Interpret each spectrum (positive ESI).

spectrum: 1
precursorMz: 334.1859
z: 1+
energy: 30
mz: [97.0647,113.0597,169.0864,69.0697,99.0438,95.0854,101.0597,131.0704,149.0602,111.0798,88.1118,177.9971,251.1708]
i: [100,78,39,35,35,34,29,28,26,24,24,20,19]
annotation: ["C6H9O+","C6H9O2+","C9H13O3+","C5H9+","C5H7O2+","C7H11+","C5H9O2+","C6H11O3+","C9H9O2+","C7H11O+",null,"C4H4NO7+",null]
Ion formula C15H28NO7+; adduct and structure open. Observed at 9 s.

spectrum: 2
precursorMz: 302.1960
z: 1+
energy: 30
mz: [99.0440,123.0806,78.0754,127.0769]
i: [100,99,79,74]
annotation: ["C5H7O2+","C8H11O+",null,null]
Ion formula C15H28NO5+; adduct and structure open. Observed at 9 s.

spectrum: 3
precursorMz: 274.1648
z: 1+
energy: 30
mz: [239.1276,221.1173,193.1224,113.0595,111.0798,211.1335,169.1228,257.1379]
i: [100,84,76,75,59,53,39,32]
annotation: ["C13H19O4+ (loss of H2O + NH3)","C13H17O3+ (loss of 2 H2O + NH3)","C12H17O2+ (loss of CH7NO3)","C6H9O2+","C7H11O+",null,"C10H17O2+","C13H21O5+ (loss of NH3)"]
Ion formula C13H24NO5+; adduct and structure open. Observed at 9 s.

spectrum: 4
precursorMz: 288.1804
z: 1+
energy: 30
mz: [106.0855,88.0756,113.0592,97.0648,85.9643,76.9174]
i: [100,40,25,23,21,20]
annotation: ["C4H12NO2+","C4H10NO+","C6H9O2+","C6H9O+",null,null]
Ion formula C14H26NO5+; adduct and structure open. Observed at 9 s.

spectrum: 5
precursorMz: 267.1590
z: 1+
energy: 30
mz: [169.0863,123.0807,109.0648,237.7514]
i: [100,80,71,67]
annotation: ["C9H13O3+ (loss of C6H10O)","C8H11O+","C7H9O+",null]
Ion formula C15H23O4+; adduct and structure open. Observed at 9 s.

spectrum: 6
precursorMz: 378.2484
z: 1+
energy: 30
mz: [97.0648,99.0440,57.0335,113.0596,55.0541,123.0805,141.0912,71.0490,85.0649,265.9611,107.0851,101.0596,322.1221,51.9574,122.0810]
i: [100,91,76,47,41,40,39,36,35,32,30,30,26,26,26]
annotation: ["C6H9O+","C5H7O2+","C3H5O+","C6H9O2+","C4H7+","C8H11O+","C8H13O2+","C4H7O+","C5H9O+",null,"C8H11+","C5H9O2+",null,null,null]
Ion formula C18H36NO7+; adduct and structure open. Observed at 9 s.

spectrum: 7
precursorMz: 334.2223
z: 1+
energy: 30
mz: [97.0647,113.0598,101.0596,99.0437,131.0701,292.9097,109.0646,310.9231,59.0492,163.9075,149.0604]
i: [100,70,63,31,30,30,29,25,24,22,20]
annotation: ["C6H9O+","C6H9O2+","C5H9O2+","C5H7O2+","C6H11O3+",null,"C7H9O+",null,"C3H7O+",null,"C9H9O2+"]
Ion formula C16H32NO6+; adduct and structure open. Observed at 10 s.

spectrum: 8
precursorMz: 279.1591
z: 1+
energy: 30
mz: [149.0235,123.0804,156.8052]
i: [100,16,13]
annotation: ["C8H5O3+","C8H11O+",null]
Ion formula C16H23O4+; adduct and structure open. Class: Benzene and substituted derivatives. Observed at 13 s.
Structure candidates for C16H22O4 [M+H]+, most likely first: Dibutyl phthalate, CCCCOC(=O)c1ccccc1C(=O)OCCCC: 0.26; Diisobutyl phthalate, CC(C)COC(=O)c1ccccc1C(=O)OCC(C)C: 0.04; Octyl hydrogen phthalate, CCCCCCCCOC(=O)c1ccccc1C(=O)O: 0.03; none of these: 0.67

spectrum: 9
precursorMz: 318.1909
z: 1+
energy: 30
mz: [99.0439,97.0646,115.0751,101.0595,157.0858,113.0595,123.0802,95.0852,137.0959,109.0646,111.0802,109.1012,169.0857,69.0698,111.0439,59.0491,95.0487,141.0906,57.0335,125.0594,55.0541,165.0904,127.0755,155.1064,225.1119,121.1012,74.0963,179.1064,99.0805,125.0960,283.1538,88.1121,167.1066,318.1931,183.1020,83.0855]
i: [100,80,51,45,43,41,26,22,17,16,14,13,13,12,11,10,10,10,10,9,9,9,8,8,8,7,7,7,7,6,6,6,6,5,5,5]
annotation: ["C5H7O2+","C6H9O+","C6H11O2+","C5H9O2+","C8H13O3+","C6H9O2+","C8H11O+","C7H11+","C9H13O+","C7H9O+","C7H11O+","C8H13+","C9H13O3+","C5H9+","C6H7O2+","C3H7O+","C6H7O+","C8H13O2+","C3H5O+","C7H9O2+","C4H7+","C10H13O2+","C7H11O2+","C9H15O2+","C12H17O4+ (loss of C3H11NO2)","C9H13+",null,null,"C6H11O+","C8H13O+","C15H23O5+ (loss of H2O + NH3)",null,"C10H15O2+","precursor","C10H15O3+","C6H11+"]
Ion formula C15H28NO6+; adduct and structure open. Observed at 15 s.

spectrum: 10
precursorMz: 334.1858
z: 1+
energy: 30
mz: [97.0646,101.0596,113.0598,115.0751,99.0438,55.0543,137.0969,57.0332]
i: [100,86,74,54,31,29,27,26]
annotation: ["C6H9O+","C5H9O2+","C6H9O2+","C6H11O2+","C5H7O2+","C4H7+",null,"C3H5O+"]
Ion formula C15H28NO7+; adduct and structure open. Observed at 15 s.

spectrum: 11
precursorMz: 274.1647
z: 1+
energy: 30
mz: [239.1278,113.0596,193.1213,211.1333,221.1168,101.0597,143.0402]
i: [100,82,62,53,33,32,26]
annotation: ["C13H19O4+ (loss of H2O + NH3)","C6H9O2+","C12H17O2+ (loss of CH7NO3)","C12H19O3+ (loss of CH5NO2)","C13H17O3+ (loss of 2 H2O + NH3)","C5H9O2+",null]
Ion C13H24NO5+, likely [M+NH4]+ of C13H20O5; structure open. Observed at 15 s.

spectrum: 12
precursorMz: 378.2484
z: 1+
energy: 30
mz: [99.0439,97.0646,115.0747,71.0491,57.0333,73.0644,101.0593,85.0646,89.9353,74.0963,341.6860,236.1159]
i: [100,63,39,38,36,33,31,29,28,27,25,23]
annotation: ["C5H7O2+","C6H9O+","C6H11O2+","C4H7O+","C3H5O+","C4H9O+","C5H9O2+","C5H9O+",null,null,null,null]
Ion formula C18H36NO7+; adduct and structure open. Observed at 17 s.

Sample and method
Instrument: Thermo Orbitrap ID-X Tribrid
Sample: run type: pooled QC; method: positive mode lipidomics, C18; material: Worms; chromatography: Reversed phase; Thermo Accucore Vanquish C18+ UHPLC (100 x 2.1mm, 1.5um)
Project: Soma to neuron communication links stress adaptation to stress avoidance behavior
